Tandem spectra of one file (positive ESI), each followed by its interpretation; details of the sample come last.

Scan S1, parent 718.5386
95.085: I = 8 [C7H11+], 97.100: I = 7 [C7H13+], 109.101: I = 6 [C8H13+], 121.103: I = 7, 123.116: I = 7 [C9H15+], 125.133: I = 8 [C9H17+], 135.116: I = 9 [C10H15+], 184.070: I = 10, 239.236: I = 16 [C16H31O+], 240.239: I = 4, 247.241: I = 4, 265.255: I = 14, 282.280: I = 5 [C18H36NO+], 308.296: I = 15, 311.263: I = 4, 313.272: I = 8, 314.283: I = 5 [C22H36N+], 339.288: I = 5 [C21H39O3+], 461.201: I = 4, 549.488: I = 49 [C35H65O4+ loss of C4H12NO4P], 550.493: I = 15, 575.501: I = 17 [C37H67O4+ loss of C2H10NO4P], 576.511: I = 5 [C33H71NO4P+ loss of C6H6O4], 577.516: I = 100 [C37H69O4+ loss of C2H8NO4P], 578.522: I = 33, 579.522: I = 12, 603.511: I = 4, 716.431: I = 5
Call: The ion is C39H77NO8P+. Class: Glycerophospholipids. Retention 8.1 min.

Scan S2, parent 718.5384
97.101: I = 12 [C7H13+], 109.101: I = 17 [C8H13+], 111.118: I = 15, 121.102: I = 11 [C9H13+], 135.117: I = 7 [C10H15+], 149.134: I = 5, 151.154: I = 6, 165.168: I = 5, 195.005: I = 4, 221.224: I = 4, 237.084: I = 3, 239.238: I = 17 [C16H31O+], 240.243: I = 4, 265.252: I = 20 [C18H33O+], 282.273: I = 4, 308.295: I = 15 [C20H38NO+], 312.263: I = 4, 313.277: I = 17 [C22H35N+•], 339.298: I = 10, 437.209: I = 8, 463.222: I = 8, 549.490: I = 62, 550.495: I = 14, 577.520: I = 100 [C37H69O4+ loss of C2H8NO4P], 578.522: I = 46, 579.538: I = 10, 601.526: I = 4, 715.425: I = 5
Call: phosphatidylethanolamine; PE 34:1; C39H76NO8P; [M+H]+. Sum composition; the individual chains are not resolved. Retention 7.5 min.

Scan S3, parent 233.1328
105.070: I = 20 [C8H9+ loss of C10H8], 115.054: I = 7 [C9H7+ loss of C9H10], 117.070: I = 23 [C9H9+ loss of C9H8], 128.062: I = 5, 129.071: I = 8 [C10H9+ loss of C8H8], 141.069: I = 8 [C11H9+ loss of C7H8], 153.069: I = 4, 155.087: I = 14, 165.069: I = 3, 178.078: I = 22 [C14H10+•], 179.084: I = 11, 189.071: I = 5, 190.077: I = 14 [C15H10+•], 191.086: I = 67 [C15H11+ loss of C3H6], 192.091: I = 21, 193.101: I = 5 [C15H13+ loss of C3H4], 202.078: I = 13, 203.086: I = 60 [C16H11+ loss of C2H6], 204.093: I = 52 [C16H12+•], 205.101: I = 60 [C16H13+ loss of C2H4], 206.105: I = 10, 215.083: I = 6, 216.091: I = 5, 217.101: I = 32 [C17H13+ loss of CH4], 218.109: I = 100 [C17H14+•], 219.113: I = 17, 231.117: I = 5, 233.132: I = 61 [C18H17+ precursor]
Call: The ion is C18H17+. Class: Dibenzocycloheptenes. Retention 4.3 min.

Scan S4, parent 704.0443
165.063: I = 5 [C6H8F3N2+], 293.014: I = 5, 355.059: I = 11, 357.072: I = 6, 394.872: I = 6, 435.999: I = 6, 447.941: I = 4, 582.017: I = 6, 602.025: I = 10 [C19H15F3NO18+ loss of H7ClN2O2], 603.028: I = 7, 644.011: I = 100 [C18H18ClF3NO19+ loss of CH4N2O], 645.028: I = 11
Call: Formula C19H21ClF3N3O20 ([M+H]+), rings plus double bonds: 9. No structure assigned. Retention 1.4 min.

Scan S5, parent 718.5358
107.088: I = 7, 109.100: I = 9, 111.119: I = 7, 135.120: I = 9, 141.957: I = 6, 151.153: I = 6, 183.080: I = 5 [C13H11O+], 239.241: I = 10, 248.238: I = 9 [C17H30N+], 265.249: I = 16, 266.264: I = 6, 309.280: I = 5, 339.289: I = 13 [C21H39O3+], 359.118: I = 6, 364.296: I = 6 [C19H43NO3P+], 384.008: I = 6, 437.202: I = 14, 463.211: I = 7, 478.296: I = 5, 549.486: I = 60 [C35H65O4+ loss of C4H12NO4P], 550.486: I = 13, 551.481: I = 5, 577.517: I = 100 [C37H69O4+ loss of C2H8NO4P], 578.519: I = 31, 579.528: I = 13, 621.475: I = 8, 622.486: I = 8, 704.357: I = 5
Call: [M+H]+ of PE 34:1, C39H76NO8P (rule-based lipid annotation). Retention 7.0 min.

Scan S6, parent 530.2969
120.080: I = 3, 121.075: I = 2, 127.088: I = 32, 155.082: I = 35 [C7H11N2O2+], 176.062: I = 2, 217.130: I = 4, 229.155: I = 100 [C11H21N2O3+], 230.156: I = 9, 231.156: I = 5, 274.154: I = 4 [C15H20N3O2+], 284.139: I = 10 [C16H18N3O2+]
Call: The ion is C27H40N5O6+. Class: Polypeptides. Retention 3.5 min.

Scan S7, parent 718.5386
95.088: I = 11, 97.101: I = 5 [C7H13+], 105.110: I = 4, 109.100: I = 7, 111.116: I = 9, 112.117: I = 4, 135.115: I = 9, 137.135: I = 5, 139.147: I = 5, 142.947: I = 5, 148.123: I = 5, 237.229: I = 5, 239.237: I = 33 [C16H31O+], 247.244: I = 5, 308.301: I = 22, 311.105: I = 5 [C15H20O5P+], 313.283: I = 21, 339.291: I = 4 [C21H39O3+], 416.175: I = 4, 437.199: I = 4, 463.224: I = 5, 549.490: I = 49, 550.492: I = 18, 573.477: I = 5, 575.507: I = 5, 577.520: I = 100 [C37H69O4+ loss of C2H8NO4P], 578.516: I = 30 [C36H68NO4+ loss of C3H9O4P], 604.536: I = 5
Call: phosphatidylethanolamine; PE 34:1; C39H76NO8P; [M+H]+. Retention 7.0 min.

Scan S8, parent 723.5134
95.090: I = 8, 109.101: I = 15 [C8H13+], 123.115: I = 4, 135.116: I = 2, 137.135: I = 3, 139.150: I = 2, 148.999: I = 4, 155.011: I = 3, 184.069: I = 2, 221.229: I = 2, 239.237: I = 33 [C16H31O+], 240.241: I = 9, 313.275: I = 21 [C19H37O3+], 314.274: I = 4, 549.486: I = 28 [C35H65O4+ loss of C3H11O6P], 550.494: I = 12, 551.503: I = 100 [C35H67O4+ loss of C3H9O6P], 552.504: I = 35, 553.506: I = 7, 576.497: I = 4, 577.514: I = 3, 578.518: I = 5, 579.523: I = 4, 603.540: I = 2, 623.502: I = 3, 626.522: I = 2, 677.456: I = 3, 721.484: I = 5
Call: Likely formula C38H75O10P ([M+H]+, ion C38H76O10P+). Class: Glycerophospholipids. Retention 8.5 min.

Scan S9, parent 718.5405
97.100: I = 11, 107.084: I = 6, 109.101: I = 16 [C8H13+], 120.974: I = 6, 121.100: I = 5, 153.125: I = 5, 172.929: I = 6, 198.955: I = 6, 219.214: I = 5, 237.110: I = 6, 239.237: I = 19 [C16H31O+], 265.255: I = 13, 308.293: I = 13, 309.305: I = 6, 313.269: I = 10, 339.288: I = 6 [C21H39O3+], 339.313: I = 7, 437.204: I = 26, 463.218: I = 6, 541.116: I = 6, 549.493: I = 64 [C38H63NO+•], 574.483: I = 6 [C36H64NO4+ loss of C3H13O4P], 577.517: I = 100 [C37H69O4+ loss of C2H8NO4P], 578.524: I = 23 [C33H73NO4P+ loss of C6H4O4], 579.556: I = 6, 601.518: I = 8, 621.489: I = 8, 716.420: I = 7
Call: Lipid: PE 34:1 (C39H76NO8P, [M+H]+). Retention 7.0 min.

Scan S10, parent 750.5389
95.086: I = 13 [C7H11+], 97.101: I = 6 [C7H13+], 107.086: I = 8 [C8H11+], 109.102: I = 6 [C8H13+], 111.114: I = 7, 121.104: I = 8, 123.116: I = 5 [C9H15+], 125.133: I = 5 [C9H17+], 135.117: I = 8 [C10H15+], 163.147: I = 6, 184.074: I = 67 [C5H15NO4P+], 185.083: I = 8, 195.004: I = 25 [C5H8O6P+], 197.006: I = 7, 239.237: I = 11 [C16H31O+], 247.242: I = 12 [C18H31+], 265.252: I = 23 [C18H33O+], 266.250: I = 7, 313.273: I = 20 [C19H37O3+], 314.275: I = 5, 339.287: I = 10, 340.297: I = 5, 554.507: I = 6, 575.504: I = 47 [C37H67O4+ loss of C6H10NO3P], 576.503: I = 33, 577.519: I = 100 [C37H69O4+ loss of C6H8NO3P], 578.526: I = 36, 579.529: I = 6
Call: Level 4: C43H77NO7P+. Retention 8.4 min.

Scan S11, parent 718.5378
109.102: I = 7 [C8H13+], 124.936: I = 6, 149.131: I = 8, 151.146: I = 8, 184.074: I = 12 [C5H15NO4P+], 239.236: I = 13 [C16H31O+], 262.255: I = 12, 265.252: I = 20 [C18H33O+], 277.187: I = 6, 282.280: I = 7 [C18H36NO+], 308.299: I = 10, 313.275: I = 13 [C19H37O3+], 339.290: I = 13 [C21H39O3+], 459.248: I = 12, 463.230: I = 7, 549.486: I = 17 [C35H65O4+ loss of C4H12NO4P], 550.500: I = 7 [C38H64NO+ loss of CH13O7P], 551.514: I = 10, 574.494: I = 9 [C33H69NO4P+ loss of C6H8O4], 575.514: I = 19 [C34H72O4P+ loss of C5H5NO4], 576.516: I = 15, 577.519: I = 100 [C37H69O4+ loss of C2H8NO4P], 578.524: I = 37, 579.519: I = 7, 599.502: I = 7, 601.510: I = 11, 603.538: I = 10, 621.499: I = 8 [C38H70O4P+ loss of CH7NO4]
Call: The ion is C39H77NO8P+. Retention 8.6 min.

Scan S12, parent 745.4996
184.073: I = 28 [C9H12O4+•], 195.003: I = 100 [C3H9NaO6P+], 196.007: I = 4, 197.008: I = 2, 239.236: I = 4 [C16H31O+], 265.251: I = 2, 551.501: I = 6, 552.503: I = 4, 573.487: I = 4, 575.504: I = 12 [C37H67O4+ loss of CH8NaO6P], 576.507: I = 2, 577.522: I = 5, 603.534: I = 5, 745.496: I = 5 [C38H75NaO10P+ precursor]
Call: [M+Na]+ of C38H75O10P. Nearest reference: PG 32:0; the fit is partial. Belongs to phosphatidylglycerol (or its isomer BMP). Retention 8.5 min.

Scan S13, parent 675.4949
95.087: I = 7, 97.101: I = 6 [C7H13+], 98.984: I = 8 [H4O4P+], 103.082: I = 6, 109.101: I = 17 [C8H13+], 121.101: I = 13 [C9H13+], 133.100: I = 8, 135.117: I = 17 [C10H15+], 149.135: I = 8, 155.013: I = 33, 173.021: I = 5 [C3H10O6P+], 183.172: I = 7, 239.236: I = 25 [C16H31O+], 241.243: I = 5, 247.236: I = 9, 261.216: I = 6, 265.256: I = 11, 266.260: I = 8, 313.275: I = 26 [C19H37O3+], 337.280: I = 8, 339.287: I = 16, 340.288: I = 6, 574.498: I = 15 [C37H66O4+•], 575.501: I = 43 [C37H67O4+ loss of H5O4P], 576.509: I = 12 [C37H68O4+•], 577.520: I = 100 [C37H69O4+ loss of H3PO4], 578.519: I = 44, 579.526: I = 16
Call: Likely formula C37H71O8P ([M+H]+, ion C37H72O8P+). Class: Glycerophospholipids. Retention 8.3 min.

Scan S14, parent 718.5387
95.087: I = 13, 97.099: I = 7, 111.117: I = 7 [C8H15+], 135.116: I = 6 [C10H15+], 149.132: I = 7 [C11H17+], 167.111: I = 7, 184.070: I = 9, 195.002: I = 7, 221.223: I = 8, 239.238: I = 39 [C16H31O+], 263.260: I = 10, 265.251: I = 15 [C18H33O+], 282.285: I = 6, 313.272: I = 13 [C19H37O3+], 319.264: I = 6 [C21H35O2+], 437.211: I = 17, 461.196: I = 7, 463.223: I = 8, 549.484: I = 16, 551.495: I = 7, 575.510: I = 20, 576.500: I = 6 [C36H66NO4+ loss of C3H11O4P], 577.517: I = 100 [C37H69O4+ loss of C2H8NO4P], 578.528: I = 25 [C33H73NO4P+ loss of C6H4O4], 601.526: I = 7, 603.544: I = 6 [C36H76O4P+ loss of C3HNO4], 621.484: I = 9 [C34H70O7P+ loss of C5H7NO], 716.435: I = 7
Call: The ion is C39H77NO8P+. Class: Glycerophospholipids. Retention 8.7 min.

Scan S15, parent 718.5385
95.087: I = 4, 109.101: I = 7 [C8H13+], 111.117: I = 4 [C8H15+], 123.117: I = 4, 135.119: I = 11, 142.946: I = 5, 153.130: I = 4, 163.148: I = 5 [C12H19+], 165.160: I = 4, 179.176: I = 4, 239.238: I = 11, 265.251: I = 11 [C18H33O+], 282.273: I = 4, 308.295: I = 14 [C20H38NO+], 311.256: I = 6 [C19H35O3+], 313.274: I = 5 [C19H37O3+], 314.277: I = 4, 339.293: I = 5, 437.204: I = 6, 549.482: I = 36, 550.497: I = 9, 551.500: I = 3, 575.514: I = 12 [C34H72O4P+ loss of C5H5NO4], 576.507: I = 4, 577.518: I = 100 [C37H69O4+ loss of C2H8NO4P], 578.521: I = 37, 579.529: I = 8, 715.436: I = 6
Call: Fragments are those of a phosphatidylethanolamine. Mass fits PE 34:1, C39H76NO8P, as [M+H]+. Retention 8.1 min.

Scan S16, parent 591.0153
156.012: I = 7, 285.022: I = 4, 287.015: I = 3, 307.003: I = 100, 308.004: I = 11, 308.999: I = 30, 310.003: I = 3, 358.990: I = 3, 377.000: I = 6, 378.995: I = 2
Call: The ion is C20H18Cl2N8NaO4S2+. Class: Benzene and substituted derivatives. Retention 2.9 min.

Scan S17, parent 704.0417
167.060: I = 9 [C11H7N2+], 219.017: I = 5, 264.948: I = 6, 355.072: I = 10, 425.906: I = 6, 488.894: I = 6 [C7H3ClFN2O20+], 493.906: I = 6, 495.807: I = 7, 496.006: I = 7, 583.059: I = 6, 589.146: I = 7, 602.019: I = 23, 603.019: I = 10, 622.030: I = 9, 644.012: I = 100 [C18H18ClF3NO19+ loss of CH4N2O], 645.008: I = 13 [C17H17ClF3N2O19+ loss of C2H5NO], 663.983: I = 6
Call: Level 4: C19H21ClF3N3O20 | [M+H]+. Retention 2.0 min.

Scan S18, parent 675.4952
95.085: I = 7 [C7H11+], 98.104: I = 5, 108.093: I = 5, 109.103: I = 21, 123.116: I = 7 [C9H15+], 131.088: I = 6, 135.112: I = 7, 147.116: I = 6 [C11H15+], 149.134: I = 11, 155.015: I = 9, 177.172: I = 6, 239.239: I = 33, 240.242: I = 9, 247.242: I = 18 [C18H31+], 262.221: I = 5, 263.239: I = 6, 265.253: I = 30 [C18H33O+], 266.257: I = 13, 313.269: I = 22, 314.282: I = 11, 316.284: I = 6, 339.289: I = 26 [C21H39O3+], 574.510: I = 11, 575.503: I = 51 [C37H67O4+ loss of H5O4P], 576.507: I = 14, 577.518: I = 100 [C37H69O4+ loss of H3PO4], 578.522: I = 36, 579.532: I = 9 [C37H71O4+ loss of HO4P]
Call: Likely formula C37H71O8P ([M+H]+, ion C37H72O8P+). Class: Glycerophospholipids. Retention 7.8 min.

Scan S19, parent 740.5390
95.087: I = 5, 109.101: I = 9 [C8H13+], 123.118: I = 6 [C9H15+], 164.012: I = 4, 168.060: I = 6, 175.142: I = 5, 195.003: I = 100, 236.145: I = 7, 239.234: I = 11, 299.063: I = 10, 301.067: I = 5 [C9H18O9P+], 313.271: I = 12, 314.281: I = 5, 344.981: I = 5, 359.031: I = 5, 475.388: I = 5 [C27H56O4P+], 549.480: I = 12, 550.488: I = 5, 551.505: I = 53 [C35H67O4+ loss of C3H12NO6P], 552.513: I = 18, 553.498: I = 9, 571.459: I = 11 [C36H61NO4+•], 599.498: I = 5, 601.508: I = 6, 602.524: I = 5 [C35H73NO4P+ loss of C3H6O6], 603.539: I = 5, 736.612: I = 7, 737.601: I = 8
Call: [M+NH4]+ of PG 32:0, C38H75O10P (rule-based lipid annotation). Only the total of carbons and double bonds is known. Retention 8.5 min.

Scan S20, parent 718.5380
95.086: I = 9 [C7H11+], 97.099: I = 5, 107.089: I = 4, 109.101: I = 6 [C8H13+], 111.115: I = 4, 133.103: I = 4, 135.120: I = 8, 137.133: I = 5 [C10H17+], 142.950: I = 8, 149.134: I = 5, 151.148: I = 4, 165.163: I = 7 [C12H21+], 221.226: I = 3, 239.236: I = 17 [C16H31O+], 265.247: I = 6, 308.300: I = 5, 309.293: I = 3, 311.262: I = 8, 313.272: I = 15 [C19H37O3+], 339.291: I = 5, 437.204: I = 6, 459.184: I = 3, 549.488: I = 45 [C35H65O4+ loss of C4H12NO4P], 550.492: I = 9, 575.502: I = 4, 577.519: I = 100 [C37H69O4+ loss of C2H8NO4P], 578.524: I = 39, 579.524: I = 10
Call: Lipid: PE 34:1 (C39H76NO8P, [M+H]+). Retention 7.6 min.

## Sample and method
Instrument: maXis
Material: standard mix: sulfamethazine, sulfamethizole, sulfachloropyridazine, sulfadimethoxine, amitriptyline, coumarin
Method: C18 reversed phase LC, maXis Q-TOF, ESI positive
Extract: methanol (100%)
Run type: standard
Dataset: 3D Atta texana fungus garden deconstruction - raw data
